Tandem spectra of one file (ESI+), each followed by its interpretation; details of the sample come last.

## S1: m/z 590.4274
(89.060,1)
(121.065,1)
(133.086,3)
(165.091,2) "C10H13O2+"
(177.112,2)
(209.118,1)
(221.138,1)
(247.206,3) "C17H27O+"
(265.167,1)
(273.221,1)
(291.231,6) "C19H31O2+"
(309.195,1)
(317.250,1)
(335.260,2)
(447.257,4) "C22H39O9+"
(531.253,5)
(573.401,25) "C31H57O9+"
(590.428,100) "C31H60NO9+ precursor"
Annotation: Ion C31H60NO9+, likely [M+NH4]+ of C31H56O9; structure open. Class: Phenol ethers. It comes off at 79 s.
Structure candidates for C31H56O9 [M+NH4]+, most likely first: CCCCCCCCCc1ccc(OCCOCCOCCOCCOCCOCCOCCOCCO)cc1, p=43%; CCCCCCC(C)(C)c1ccc(OCCOCCOCCOCCOCCOCCOCCOCCO)cc1, p=11%; CCCCC(CCCC)c1ccc(OCCOCCOCCOCCOCCOCCOCCOCCO)cc1, p=4%; CCC(C)CCC(CC)c1ccc(OCCOCCOCCOCCOCCOCCOCCOCCO)cc1, p=4%; not listed, p=38%

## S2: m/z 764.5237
(239.237,3)
(282.279,2)
(313.274,8) "C19H37O3+"
(354.279,6)
(385.274,5)
(454.293,2)
(579.535,3)
(621.518,5)
(623.501,100)
(624.553,9)
(624.946,11)
(625.150,6)
(625.323,22)
(625.515,6)
(625.729,17)
(762.087,4)
(764.521,35) "C43H75NO8P+ precursor"
Annotation: phosphatidylethanolamine; PE 38:6; C43H74NO8P; [M+H]+. It comes off at 373 s.

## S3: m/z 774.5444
(184.073,2) "C5H15NO4P+"
(292.299,1)
(339.290,1)
(359.256,1)
(361.274,3) "C23H37O3+"
(385.275,30)
(390.276,15) "C20H41NO4P+"
(414.278,2)
(416.291,1)
(464.317,1)
(508.283,2) "C27H43NO6P+"
(633.522,12)
(716.560,4)
(756.533,1) "C45H75NO6P+"
(774.545,100) "C45H77NO7P+ precursor"
Annotation: Ion formula C45H77NO7P+; adduct and structure open. Class: Glycerophospholipids. It comes off at 391 s.

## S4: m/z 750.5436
(203.180,2) "C15H23+"
(269.227,1)
(292.299,2) "C20H38N+"
(359.258,2) "C23H35O3+"
(361.274,37) "C23H37O3+"
(364.261,3)
(387.289,7) "C25H39O3+"
(390.277,26)
(392.294,1)
(464.314,1)
(484.282,4) "C25H43NO6P+"
(609.524,20)
(732.534,3) "C43H75NO6P+"
(748.152,1)
(750.543,100) "C43H77NO7P+ precursor"
Annotation: Ion C43H77NO7P+, likely [M+H]+ of C43H76NO7P; structure open. Class: Glycerophospholipids. It comes off at 408 s.

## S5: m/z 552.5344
(252.268,7) "C17H34N+"
(264.269,82) "C18H34N+"
(282.279,12) "C18H36NO+"
(504.513,3)
(516.513,12) "C35H66NO+"
(534.525,100) "C35H68NO2+"
(552.536,23) "C35H70NO3+ precursor"
Annotation: Level 3: Cer 18:1;O2/17:0 | C35H69NO3 | [M+H]+. Double-bond positions are not determined. It comes off at 418 s.

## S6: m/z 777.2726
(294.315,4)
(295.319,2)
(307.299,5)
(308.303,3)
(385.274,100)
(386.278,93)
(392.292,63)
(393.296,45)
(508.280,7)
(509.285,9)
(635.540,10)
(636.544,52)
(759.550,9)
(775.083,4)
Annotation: Not annotated. It comes off at 432 s.

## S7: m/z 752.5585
(203.179,4) "C15H23+"
(269.227,3) "C20H29+"
(294.316,4) "C20H40N+"
(307.300,5) "C21H39O+"
(361.274,72) "C23H37O3+"
(392.293,55)
(466.329,3)
(484.283,8) "C25H43NO6P+"
(611.539,31) "C41H71O3+"
(734.545,5) "C43H77NO6P+"
(750.158,2)
(752.557,100) "C43H79NO7P+ precursor"
Annotation: Lipid PE O-38:5 (C43H78NO7P, [M+H]+); chains and positions are not fixed. It comes off at 440 s.

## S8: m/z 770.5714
(184.072,25) "C5H15NO4P+"
(341.305,9) "C21H41O3+"
(629.548,100) "C41H73O4+"
(762.597,10)
Annotation: Ion formula C43H81NO8P+; adduct and structure open. Class: Glycerophospholipids. It comes off at 444 s.

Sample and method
Organism or sample type: Mus musculus
Sample metadata: enos background: +/+; material: retina; genotype: db/db; health: diabetic
Project: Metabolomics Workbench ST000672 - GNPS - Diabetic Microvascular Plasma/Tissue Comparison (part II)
